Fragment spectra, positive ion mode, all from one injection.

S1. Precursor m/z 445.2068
266.1466, 1981 | 265.1433, 10000 = C15H21O4+ | 247.1327, 2128 = C15H19O3+ | 217.1223, 801 = C14H17O2+ | 199.1116, 865 = C14H15O+ | 193.0859, 2266 = C11H13O3+ |
187.1117, 817 = C13H15O+ | 175.0753, 1032 = C11H11O2+ | 159.1168, 638 = C12H15+ | 111.0444, 1542 = C6H7O2+
Annotation: C21H32O10, [M+H]+, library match (level 2). SMILES CC(C=CC1(O)C2(C)COC1(C)CC(OC1OC(CO)C(O)C(O)C1O)C2)=CC(=O)O Isomers are not excluded. Compound class: Prenol lipids. Observed at 128 s.

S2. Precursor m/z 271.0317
271.0316, 1301 = C9H11N4O2S2+ (precursor) | 158.0066, 308 | 157.0148, 800 | 156.0113, 10000 = C6H6NO2S+ | 110.0603, 324 | 108.0447, 3025 = C6H6NO+ |
92.0500, 1348 = C6H6N+
Annotation: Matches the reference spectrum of sulfamethizole. Formula C9H10N4O2S2, ion [M+H]+, structure c1(C)nnc(NS(=O)(=O)c2ccc(N)cc2)s1. Belongs to Benzenoids > Benzene and substituted derivatives. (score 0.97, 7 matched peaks). Observed at 129 s.

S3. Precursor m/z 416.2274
416.2274, 5601 = C20H34NO8+ (precursor) | 217.1263, 1278 | 216.1229, 10000 = C10H18NO4+ | 202.1072, 4241 = C9H16NO4+ | 159.0651, 2427 = C7H11O4+ | 145.0495, 892 = C6H9O4+ |
123.1170, 3718 = C9H15+ | 115.0391, 778 = C5H7O3+ | 102.0917, 884 = C5H12NO+ | 81.0704, 994 = C6H9+
Annotation: Ion C20H34NO8+, likely [M+H]+ of C20H33NO8; structure open. Observed at 131 s.

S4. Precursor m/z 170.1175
170.1174, 5840 = C9H16NO2+ (precursor) | 142.1226, 2815 = C8H16NO+ (CO lost) | 135.0804, 3513 = C9H11O+ (H2O + NH3 lost) | 125.0962, 10000 | 124.1122, 3853 = C8H14N+ (CH2O2 lost) | 107.0858, 7974 = C8H11+ (CH5NO2 lost) |
97.1016, 8174 = C7H13+ (C2H3NO2 lost) | 93.0704, 2396 = C7H9+ (C2H7NO2 lost) | 83.0861, 5874 = C6H11+ (C3H5NO2 lost) | 79.0548, 3167 = C6H7+ (C3H9NO2 lost)
Annotation: Composition C9H16NO2+; not identified further. Observed at 132 s.
Candidates for C9H17NO3 [M+H-H2O]+, with the chance of each: 9-amino-9-oxononanoic acid, NC(=O)CCCCCCCC(=O)O: 0.10; not listed: 0.90

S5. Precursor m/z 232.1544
215.1470, 1492 | 215.1064, 511 | 214.1437, 10000 = C11H20NO3+ (H2O lost) | 197.1366, 801 | 196.1332, 5508 = C11H18NO2+ (2 H2O lost) | 187.1116, 536 |
173.0960, 847 | 173.0597, 1268 | 170.1174, 645 = C9H16NO2+ (C2H6O2 lost) | 125.0962, 552
Annotation: Composition C11H22NO4+; not identified further. Observed at 132 s.

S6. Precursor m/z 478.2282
173.0960, 1744 = C12H13O+ | 150.0760, 1648 = C5H12NO4+ | 149.0960, 3806 = C10H13O+ | 149.0597, 3794 = C9H9O2+ | 133.0496, 8213 = C5H9O4+ | 115.0392, 10000 = C5H7O3+ |
107.0495, 8018 = C7H7O+ | 97.0288, 6167 = C5H5O2+ | 87.0446, 4097 = C4H7O2+ | 85.0290, 3384 = C4H5O2+
Annotation: Level 2: C21H32O11 | [M+NH4]+ | C1OC(OCC2OC(OC(C)CCc3ccc(O)cc3)C(O)C(O)C2O)C(O)C1(O)CO No standard was run, so an isomer is possible. Belongs to Fatty Acyls. Observed at 133 s.

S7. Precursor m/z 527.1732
527.1734, 10000 = C22H32NaO13+ (precursor) | 318.0871, 552 | 317.0841, 3306 = C11H18NaO9+ | 317.0502, 185 = C12H13O10+ | 283.1560, 237 | 267.1569, 334 = C13H24NaO4+ |
233.0781, 501 = C11H14NaO4+ | 229.0714, 186 = C10H13O6+ | 163.0776, 283 | 137.0601, 269 = C8H9O2+
Annotation: Ion C22H32NaO13+, likely [M+Na]+ of C22H32O13; structure open. Observed at 135 s.
Candidates for C22H32O13 [M+Na]+, with the chance of each: COc1cc(C=CCO)cc(OC)c1OC1OC(COC2OCC(O)(CO)C2O)C(O)C(O)C1O: 0.18; not listed: 0.82

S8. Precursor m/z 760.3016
401.1588, 1135 = C22H25O7+ | 265.1069, 3462 = C14H17O5+ | 249.1119, 2002 | 235.0962, 2168 = C13H15O4+ | 217.0858, 2991 = C13H13O3+ | 206.0893, 1477 |
205.0858, 10000 = C12H13O3+ | 190.0624, 1168 = C11H10O3+• | 173.0596, 3909 = C11H9O2+ | 167.0702, 2349 = C9H11O3+
Annotation: [M+NH4]+, C34H46O18, COc1cc(C2OCC3C(c4cc(OC)c(OC5OC(CO)C(O)C(O)C5O)c(OC)c4)OCC23)cc(OC)c1OC1OC(CO)C(O)C(O)C1O, Eleutheroside E [level 2] A positional isomer or stereoisomer could give the same spectrum. Class: Lignans, neolignans and related compounds > Lignan glycosides. Observed at 139 s.

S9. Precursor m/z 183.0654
183.0654, 984 = C9H11O4+ (precursor) | 155.0702, 3508 = C8H11O3+ (CO lost) | 154.0624, 725 | 153.0546, 2491 = C8H9O3+ (CH2O lost) | 140.0468, 2627 = C7H8O3+• | 125.0598, 1309 = C7H9O2+ (C2H2O2 lost) |
124.0475, 912 | 123.0443, 10000 = C7H7O2+ (C2H4O2 lost) | 96.0529, 546 | 95.0496, 6826 = C6H7O+ (C3H4O3 lost)
Annotation: Ion C9H11O4+, likely [M+H]+ of C9H10O4; structure open. Observed at 140 s.
Candidates for C9H10O4 [M+H]+, with the chance of each: Syringaldehyde, COc1cc(C=O)cc(OC)c1O: 0.29; 5-hydroxy-2,4-dimethoxybenzaldehyde, COc1cc(OC)c(C=O)cc1O: 0.03; 4-hydroxy-2,5-dimethoxybenzaldehyde, COc1cc(C=O)c(OC)cc1O: 0.03; not listed: 0.65

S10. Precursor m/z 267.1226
250.1153, 1997 | 249.1120, 10000 = C14H17O4+ (H2O lost) | 231.1018, 568 = C14H15O3+ (2 H2O lost) | 219.1015, 557 = C13H15O3+ (CH4O2 lost) | 204.0780, 695 | 189.0911, 771 = C12H13O2+ (C2H6O3 lost) |
187.0753, 1638 = C12H11O2+ (C2H8O3 lost) | 161.0960, 564 = C11H13O+ | 159.0804, 1688 = C11H11O+ | 131.0856, 842 = C10H11+
Annotation: Ion C14H19O5+, likely [M+H]+ of C14H18O5; structure open. Observed at 140 s.

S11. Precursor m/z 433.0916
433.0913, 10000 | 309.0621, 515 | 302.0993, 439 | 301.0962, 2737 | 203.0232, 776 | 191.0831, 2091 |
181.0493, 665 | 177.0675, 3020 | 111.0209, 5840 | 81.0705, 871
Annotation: No annotation. Observed at 140 s.

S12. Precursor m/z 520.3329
504.3094, 367 | 503.3058, 1123 = C22H47O12+ (NH3 lost) | 221.1382, 370 = C10H21O5+ | 177.1120, 2129 = C8H17O4+ | 134.0892, 560 | 133.0860, 7222 = C6H13O3+ |
131.0703, 355 = C6H11O3+ | 90.0635, 550 | 89.0602, 10000 = C4H9O2+ | 87.0446, 876 = C4H7O2+
Annotation: undecaethylene glycol, C22H46O12, [M+NH4]+, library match (level 2). SMILES OCCOCCOCCOCCOCCOCCOCCOCCOCCOCCOCCO. Belongs to Organic oxygen compounds > Organooxygen compounds. Observed at 141 s.

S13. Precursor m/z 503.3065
181.0495, 721 | 177.1121, 1438 = C8H17O4+ | 134.0894, 494 | 133.0860, 5942 = C6H13O3+ | 131.0704, 320 = C6H11O3+ | 131.0492, 504 |
103.0394, 410 | 90.0635, 497 | 89.0602, 10000 = C4H9O2+ | 87.0446, 891 = C4H7O2+
Annotation: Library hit: undecaethylene glycol; C22H46O12; [M+H]+; C(CO)OCCOCCOCCOCCOCCOCCOCCOCCOCCOCCO. Compound class: Organic oxygen compounds > Organooxygen compounds. Observed at 141 s.

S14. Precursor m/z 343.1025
325.0918, 654 = C15H17O8+ (H2O lost) | 199.0631, 382 | 182.0528, 1252 | 181.0494, 10000 = C9H9O4+ | 155.0702, 535 = C8H11O3+ | 140.0467, 626 |
123.0442, 399 | 109.0287, 373 | 85.0289, 442 = C4H5O2+ | 81.0341, 636 = C5H5O+
Annotation: Composition C15H19O9+; not identified further. Observed at 141 s.
Candidates for C15H20O10 [M+H-H2O]+, with the chance of each: COc1cc(C(=O)OCC2OC(O)C(O)C(O)C2O)cc(OC)c1O: 0.30; Benzoic acid + 1O, 2MeO, O-Hex, COc1cc(C(=O)OC2OC(CO)C(O)C(O)C2O)cc(OC)c1O: 0.17; COc1cc(C(=O)OC2C(O)OC(CO)C(O)C2O)cc(OC)c1O: 0.04; not listed: 0.49

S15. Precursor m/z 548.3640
548.3641, 1124 = C24H54NO12+ (precursor) | 503.3053, 1857 = C22H47O12+ (C2H7N lost) | 365.0843, 1318 | 249.1119, 776 = C14H17O4+ | 207.0624, 870 | 206.0551, 1243 |
177.1121, 2957 = C8H17O4+ | 133.0860, 8169 = C6H13O3+ | 89.0602, 10000 = C4H9O2+ | 87.0446, 974 = C4H7O2+
Annotation: Ion C24H54NO12+, likely [M+NH4]+ of C24H50O12; structure open. Likely class: Organooxygen compounds. Observed at 141 s.
Candidates for C24H50O12 [M+NH4]+, with the chance of each: CCOCCOCCOCCOCCOCCOCCOCCOCCOCCOCCOCCO (in silico): 0.13; not listed: 0.87

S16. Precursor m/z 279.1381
279.1386, 10000 = C19H19O2+ (precursor) | 238.0944, 1451 | 237.0908, 5674 = C16H13O2+ (C3H6 lost) | 226.0941, 1009 | 225.0908, 5596 = C15H13O2+ (C4H6 lost) | 212.0786, 1079 |
211.0752, 6084 = C14H11O2+ (C5H8 lost) | 199.0754, 991 = C13H11O2+ (C6H8 lost) | 135.0805, 886 = C9H11O+ | 107.0495, 1025 = C7H7O+
Annotation: Composition C19H19O2+; not identified further. Observed at 142 s.

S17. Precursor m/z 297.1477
280.1409, 1932 | 279.1377, 6982 = C19H19O2+ (H2O lost) | 241.0857, 1729 = C15H13O3+ (C4H8 lost) | 237.0908, 3445 = C16H13O2+ (C3H8O lost) | 225.0909, 3779 = C15H13O2+ (C4H8O lost) | 212.0786, 1718 |
211.0753, 10000 = C14H11O2+ (C5H10O lost) | 199.0754, 1505 = C13H11O2+ (C6H10O lost) | 131.0493, 2644 = C9H7O+ | 107.0495, 1732 = C7H7O+
Annotation: Ion C19H21O3+, likely [M+H]+ of C19H20O3; structure open. Observed at 143 s.
Candidates for C19H20O3 [M+H]+, with the chance of each: Acerogenin L, O=C1CCCCc2ccc(cc2)Oc2cc(ccc2O)CC1: 0.06; Oc1ccc2cc1Oc1ccc(cc1)CCC(O)CCC=C2 (in silico): 0.04; not listed: 0.90

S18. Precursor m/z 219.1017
219.1014, 10000 = C13H15O3+ (precursor) | 201.0909, 3350 = C13H13O2+ (H2O lost) | 190.0943, 1265 | 189.0909, 8452 = C12H13O2+ (CH2O lost) | 175.0746, 1141 = C11H11O2+ (C2H4O lost) | 174.0676, 3206 = C11H10O2+• |
159.0804, 2322 = C11H11O+ (C2H4O2 lost) | 157.0648, 1299 = C11H9O+ (C2H6O2 lost) | 141.0698, 1146 = C11H9+ (C2H6O3 lost) | 131.0856, 1776 = C10H11+ (C3H4O3 lost)
Annotation: Composition C13H15O3+; not identified further. Observed at 145 s.

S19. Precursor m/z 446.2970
430.2807, 612 | 429.2687, 1885 = C19H41O10+ (NH3 lost) | 181.0523, 1060 | 177.1120, 1843 = C8H17O4+ | 147.1015, 4221 = C7H15O3+ | 134.0911, 687 |
133.0860, 5869 = C6H13O3+ | 103.0757, 10000 = C5H11O2+ | 89.0603, 9219 = C4H9O2+ | 87.0455, 787
Annotation: Ion C19H44NO10+, likely [M+NH4]+ of C19H40O10; structure open. Likely class: Organooxygen compounds. Observed at 145 s.
Candidates for C19H40O10 [M+NH4]+, with the chance of each: nonaethylene glycol monomethyl ether, COCCOCCOCCOCCOCCOCCOCCOCCOCCO: 0.50; not listed: 0.50

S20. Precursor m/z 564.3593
547.3325, 779 = C24H51O13+ (NH3 lost) | 221.1382, 325 = C10H21O5+ | 177.1121, 2151 = C8H17O4+ | 134.0892, 492 | 133.0860, 6821 = C6H13O3+ | 131.0704, 378 = C6H11O3+ |
90.0635, 468 | 89.0602, 10000 = C4H9O2+ | 87.0446, 1096 = C4H7O2+
Annotation: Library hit: dodecaethylene glycol; C24H50O13; [M+NH4]+; OCCOCCOCCOCCOCCOCCOCCOCCOCCOCCOCCOCCO. Belongs to Organic oxygen compounds > Organooxygen compounds. Observed at 146 s.

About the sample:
Listed for the study as a whole: Homo sapiens, environmental samples
Instrument: Orbitrap (Q-Exactive)
Study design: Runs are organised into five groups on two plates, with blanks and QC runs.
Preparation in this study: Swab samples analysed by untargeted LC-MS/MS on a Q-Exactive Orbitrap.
Material: swab
Accession: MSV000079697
